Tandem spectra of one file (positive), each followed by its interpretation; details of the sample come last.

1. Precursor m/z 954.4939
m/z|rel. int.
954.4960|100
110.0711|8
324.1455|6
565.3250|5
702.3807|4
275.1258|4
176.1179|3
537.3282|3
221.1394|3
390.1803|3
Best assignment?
Unassigned. Retention 1056 s.

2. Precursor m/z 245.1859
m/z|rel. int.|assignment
70.0650|100|C4H8N+
86.0963|98|C5H12N+
120.0806|95|C8H10N+
154.0735|48|
98.0599|21|C5H8NO+
217.1334|18|
172.1117|17|
181.0972|8|
232.8248|7|
153.0654|7|
What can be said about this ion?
Likely formula C12H24N2O3 ([M+H]+, ion C12H25N2O3+). Likely class: Carboxylic acids and derivatives. Retention 1087 s.
Possible structures for C12H24N2O3 [M+H]+ (probability): Isoleucylisoleucine, CCC(C)C(N)C(=O)NC(C(=O)O)C(C)CC, p=8%; H-Leu-Ile-OH, CCC(C)C(NC(=O)C(N)CC(C)C)C(=O)O, p=6%; Leucylleucine, CC(C)CC(N)C(=O)NC(CC(C)C)C(=O)O, p=5%; H-Ile-Leu-OH, CCC(C)C(N)C(=O)NC(CC(C)C)C(=O)O, p=4%; none of these, p=77%

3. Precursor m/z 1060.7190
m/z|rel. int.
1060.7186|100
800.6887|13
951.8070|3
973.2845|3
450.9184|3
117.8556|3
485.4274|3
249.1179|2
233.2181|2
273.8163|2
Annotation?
No confident match or formula. Retention 1052 s.

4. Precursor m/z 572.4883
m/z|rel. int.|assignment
327.2527|100|C19H35O4+
467.4090|90|C29H55O4+
299.2218|78|C17H31O4+
383.3148|74|C23H43O4+
90.8632|61|
113.9697|56|
300.9576|55|
356.1524|50|
176.0717|45|
Which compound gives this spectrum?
triacylglycerol; TG 30:0; C33H62O6; [M+NH4]+. Retention 1097 s.

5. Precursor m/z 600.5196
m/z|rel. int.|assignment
327.2526|100|C19H35O4+
355.2842|92|C21H39O4+
495.4413|59|C31H59O4+
383.3157|39|C23H43O4+
411.3445|31|
467.4108|29|C32H53NO+•
347.0576|24|
455.2973|23|
95.0858|23|C7H11+
413.9881|22|
Annotation?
The ion is C35H70NO6+. Likely class: Glycerolipids. Retention 1101 s.

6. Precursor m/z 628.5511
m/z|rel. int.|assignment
355.2840|100|C21H39O4+
383.3159|69|C23H43O4+
523.4713|65|C33H63O4+
467.4081|24|C29H55O4+
268.7305|21|
407.6541|21|
199.8365|19|
343.8424|19|
508.5417|18|
309.2931|17|
Annotation?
Likely formula C37H70O6 ([M+NH4]+, ion C37H74NO6+). Likely class: Glycerolipids. Retention 1069 s.

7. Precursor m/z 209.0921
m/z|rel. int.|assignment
70.0650|100|C4H8N+
181.0969|79|C9H13N2O2+
84.0442|66|C4H6NO+
209.0920|26|C10H13N2O3+ precursor
125.0708|9|C6H9N2O+
84.0807|7|C5H10N+
169.0445|5|
112.0093|5|
Identity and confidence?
The ion is C10H13N2O3+. Likely class: Carboxylic acids and derivatives. Retention 1082 s.
Possible structures (probability): 1,7-diazatricyclo[7.3.0.03,7]dodecane-2,6,8-trione, O=C1C2CCC(=O)N2C(=O)C2CCCN12 as [M+H]+, p=21%; Cyclo(Pro-Glu), O=C(O)CCC1NC(=O)C2CCCN2C1=O as [M+H-H2O]+, p=10%; PyroGlu-Pro, O=C1CCC(C(=O)N2CCCC2C(=O)O)N1 as [M+H-H2O]+, p=6%; none of these, p=63%

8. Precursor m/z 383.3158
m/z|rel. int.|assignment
81.0697|100|C6H9+
95.0853|45|C7H11+
157.1012|21|C12H13+
109.1011|21|C8H13+
71.0490|18|C4H7O+
107.0493|16|C7H7O+
71.0854|15|C5H11+
85.1011|14|C6H13+
175.1115|14|C12H15O+
83.0854|14|C6H11+
Best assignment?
The ion is C23H43O4+. Possibly formed in the source. Retention 1111 s.

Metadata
Sample origin: Bifidobacterium longum
Instrument: Orbitrap Fusion Lumos
Preparation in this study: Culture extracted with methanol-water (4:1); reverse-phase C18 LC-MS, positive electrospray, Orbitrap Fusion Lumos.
Time: 8 hours
Extract: methanol-water (4:1)
Material: culture
Method: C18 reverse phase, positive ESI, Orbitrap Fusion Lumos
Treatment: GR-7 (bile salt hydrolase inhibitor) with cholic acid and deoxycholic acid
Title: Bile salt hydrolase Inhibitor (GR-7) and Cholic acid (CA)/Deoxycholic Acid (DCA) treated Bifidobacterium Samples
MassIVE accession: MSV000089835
